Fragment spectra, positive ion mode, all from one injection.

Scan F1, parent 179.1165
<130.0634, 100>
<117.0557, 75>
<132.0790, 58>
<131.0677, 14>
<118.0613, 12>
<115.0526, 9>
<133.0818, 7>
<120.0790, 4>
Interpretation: Ion formula C10H15N2O+; adduct and structure open. (p = 1.00). It comes off at 0.3 min.
Annotated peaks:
- 120.0790: C8H10N+ (loss of C2H5NO)
- 117.0557: C8H7N+•
- 115.0526: C9H7+ (loss of CH8N2O)

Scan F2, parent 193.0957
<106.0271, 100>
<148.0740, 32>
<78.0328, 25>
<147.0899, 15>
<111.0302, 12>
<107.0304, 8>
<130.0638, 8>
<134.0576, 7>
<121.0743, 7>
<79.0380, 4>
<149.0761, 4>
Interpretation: Ion C10H13N2O2+, likely [M+H]+ of C10H12N2O2; structure open. (p = 0.99). It comes off at 0.7 min.
Annotated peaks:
- 148.0740: C9H10NO+ (loss of CH3NO)
- 147.0899: C9H11N2+ (loss of CH2O2)
- 134.0576: C8H8NO+ (loss of C2H5NO)
- 121.0743: C7H9N2+ (loss of C3H4O2)
- 111.0302: C5H5NO2+•
- 106.0271: C6H4NO+ (loss of C4H9NO)
- 78.0328: C5H4N+
Possible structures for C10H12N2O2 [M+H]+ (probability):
- 0.48 3-(4-Formylaminobutyryl)pyridine, O=CNCCCC(=O)c1cccnc1
- 0.52 none of these

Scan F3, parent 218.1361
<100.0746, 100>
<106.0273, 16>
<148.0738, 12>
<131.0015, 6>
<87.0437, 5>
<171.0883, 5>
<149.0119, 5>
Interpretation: Ion formula C10H20NO4+; adduct and structure open. (p = 0.99). It comes off at 2.2 min.
Annotated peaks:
- 148.0738: C9H10NO+ (loss of CH10O3)
- 106.0273: C6H4NO+
- 100.0746: C5H10NO+
- 87.0437: C4H7O2+

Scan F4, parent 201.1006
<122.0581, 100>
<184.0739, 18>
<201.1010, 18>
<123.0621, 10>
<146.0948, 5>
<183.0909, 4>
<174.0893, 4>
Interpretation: Best ion formula, uncertain: C12H13N2O+. (p = 0.72). It comes off at 2.8 min.
Annotated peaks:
- 201.1010: precursor
- 184.0739: C12H10NO+ (loss of NH3)
- 174.0893: C11H12NO+ (loss of HCN)
- 146.0948: C10H12N+ (loss of C2HNO)
- 122.0581: C7H8NO+ (loss of C5H5N)

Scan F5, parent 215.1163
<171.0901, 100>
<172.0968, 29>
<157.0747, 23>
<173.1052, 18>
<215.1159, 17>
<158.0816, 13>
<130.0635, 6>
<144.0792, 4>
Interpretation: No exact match. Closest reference: Harmine, COc1ccc2c(c1)[nH]c1c(C)nccc12 ([M+H]+ 213.1022), shifted by +2.0157 (+H2). Likely C13H14N2O, observed as [M+H]+. Most simply two more hydrogens (a reduced form), position undetermined. The formula is firmer than the structure. It comes off at 1.8 min.
Annotated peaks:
- 215.1159: precursor
- 173.1052: C11H13N2+ (loss of C2H2O)
- 172.0968: C11H12N2+•
- 158.0816: C10H10N2+•
- 157.0747: C10H9N2+ (loss of C3H6O)
- 144.0792: C10H10N+ (loss of C3H5NO)

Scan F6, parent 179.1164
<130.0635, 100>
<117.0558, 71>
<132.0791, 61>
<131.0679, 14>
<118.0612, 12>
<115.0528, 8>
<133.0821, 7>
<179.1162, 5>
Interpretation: Ion formula C10H15N2O+; adduct and structure open. (p = 1.00). It comes off at 0.3 min.
Annotated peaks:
- 179.1162: precursor
- 117.0558: C8H7N+•
- 115.0528: C9H7+ (loss of CH8N2O)

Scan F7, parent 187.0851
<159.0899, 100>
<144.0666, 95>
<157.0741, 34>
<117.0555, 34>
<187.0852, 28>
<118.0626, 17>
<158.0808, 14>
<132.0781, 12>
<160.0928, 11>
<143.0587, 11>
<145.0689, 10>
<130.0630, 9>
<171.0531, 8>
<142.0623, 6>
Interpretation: Ion C11H11N2O+, likely [M+H]+ of C11H10N2O; structure open. (p = 0.99). It comes off at 0.8 min.
Annotated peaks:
- 187.0852: precursor
- 171.0531: C10H7N2O+ (loss of CH4)
- 157.0741: C10H9N2+ (loss of CH2O)
- 144.0666: C9H8N2+•
- 143.0587: C9H7N2+ (loss of C2H4O)
- 117.0555: C8H7N+•
Possible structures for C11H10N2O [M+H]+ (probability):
- 0.27 1-methyl-5-pyridin-3-ylpyrrole-2-carbaldehyde, Cn1c(C=O)ccc1-c1cccnc1
- 0.73 none of these

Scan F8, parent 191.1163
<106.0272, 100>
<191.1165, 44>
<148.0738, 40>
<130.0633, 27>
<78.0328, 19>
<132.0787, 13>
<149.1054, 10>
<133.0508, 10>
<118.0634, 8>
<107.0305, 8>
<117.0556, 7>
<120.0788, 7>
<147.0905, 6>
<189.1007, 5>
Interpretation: Ion C11H15N2O+, likely [M+H]+ of C11H14N2O; structure open. (p = 0.99). It comes off at 0.4 min.
Annotated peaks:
- 191.1165: precursor
- 149.1054: C9H13N2+ (loss of C2H2O)
- 148.0738: C9H10NO+ (loss of C2H5N)
- 147.0905: C9H11N2+ (loss of C2H4O)
- 133.0508: C8H7NO+•
- 120.0788: C8H10N+ (loss of C3H5NO)
- 118.0634: C8H8N+ (loss of C3H7NO)
- 106.0272: C6H4NO+ (loss of C5H11N)
- 78.0328: C5H4N+
Possible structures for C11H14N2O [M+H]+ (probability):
- 0.33 (1-methylpyrrolidin-3-yl)-pyridin-3-ylmethanone, CN1CCC(C(=O)c2cccnc2)C1
- 0.67 none of these

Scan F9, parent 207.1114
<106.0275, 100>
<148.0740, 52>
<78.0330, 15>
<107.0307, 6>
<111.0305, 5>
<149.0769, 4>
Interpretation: Ion C11H15N2O2+, likely [M+H]+ of C11H14N2O2; structure open. Class: Organooxygen compounds. (p = 0.92). It comes off at 1.2 min.
Annotated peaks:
- 148.0740: C9H10NO+ (loss of C2H5NO)
- 106.0275: C6H4NO+
- 78.0330: C5H4N+
Possible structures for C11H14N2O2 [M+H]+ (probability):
- 0.44 N-methyl-N-(4-oxo-4-pyridin-3-ylbutyl)formamide, CN(C=O)CCCC(=O)c1cccnc1
- 0.56 none of these

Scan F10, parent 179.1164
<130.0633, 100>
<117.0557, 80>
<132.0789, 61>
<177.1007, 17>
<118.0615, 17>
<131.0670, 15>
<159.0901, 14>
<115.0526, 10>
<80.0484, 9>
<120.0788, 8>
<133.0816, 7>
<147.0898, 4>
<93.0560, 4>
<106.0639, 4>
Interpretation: Ion formula C10H15N2O+; adduct and structure open. (p = 1.00). It comes off at 0.4 min.
Annotated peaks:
- 147.0898: C9H11N2+ (loss of CH4O)
- 120.0788: C8H10N+ (loss of C2H5NO)
- 117.0557: C8H7N+•
- 115.0526: C9H7+ (loss of CH8N2O)
- 106.0639: C7H8N+ (loss of C3H7NO)
- 80.0484: C5H6N+ (loss of C5H9NO)

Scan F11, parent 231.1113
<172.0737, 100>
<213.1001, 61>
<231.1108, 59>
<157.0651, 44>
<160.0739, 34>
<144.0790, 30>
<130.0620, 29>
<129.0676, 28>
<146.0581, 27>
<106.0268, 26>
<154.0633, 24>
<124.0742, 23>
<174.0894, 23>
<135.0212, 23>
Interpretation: Ion formula C13H15N2O2+; adduct and structure open. (p = 0.91). It comes off at 2.9 min.
Annotated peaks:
- 231.1108: precursor
- 213.1001: C13H13N2O+ (loss of H2O)
- 174.0894: C11H12NO+ (loss of C2H3NO)
- 172.0737: C11H10NO+ (loss of C2H5NO)
- 160.0739: C10H10NO+ (loss of C3H5NO)
- 154.0633: C11H8N+ (loss of C2H7NO2)
- 146.0581: C9H8NO+ (loss of C4H7NO)
- 144.0790: C10H10N+ (loss of C3H5NO2)
- 129.0676: C10H9+
- 124.0742: C7H10NO+
- 106.0268: C6H4NO+

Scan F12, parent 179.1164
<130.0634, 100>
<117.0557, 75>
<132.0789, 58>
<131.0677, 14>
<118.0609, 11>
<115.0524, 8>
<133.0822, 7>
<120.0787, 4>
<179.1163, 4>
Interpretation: Ion formula C10H15N2O+; adduct and structure open. Class: Pyridines and derivatives. (p = 1.00). It comes off at 0.3 min.
Annotated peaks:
- 179.1163: precursor
- 120.0787: C8H10N+ (loss of C2H5NO)
- 117.0557: C8H7N+•
- 115.0524: C9H7+ (loss of CH8N2O)

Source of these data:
Organism: Mus musculus
Acquired on: maXis
Preparation in this study: Standard methanol extraction; Bruker maXis Impact, C18 reversed-phase UHPLC, positive-mode LC-MS/MS, 12 min gradient, 5 uL injection.
Study design: Untargeted LC-MS/MS metabolomics of mouse samples in a study of e-cigarette vapor exposure.
Extract: methanol
Method: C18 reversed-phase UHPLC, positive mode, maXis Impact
Study: SEED - - E-cig
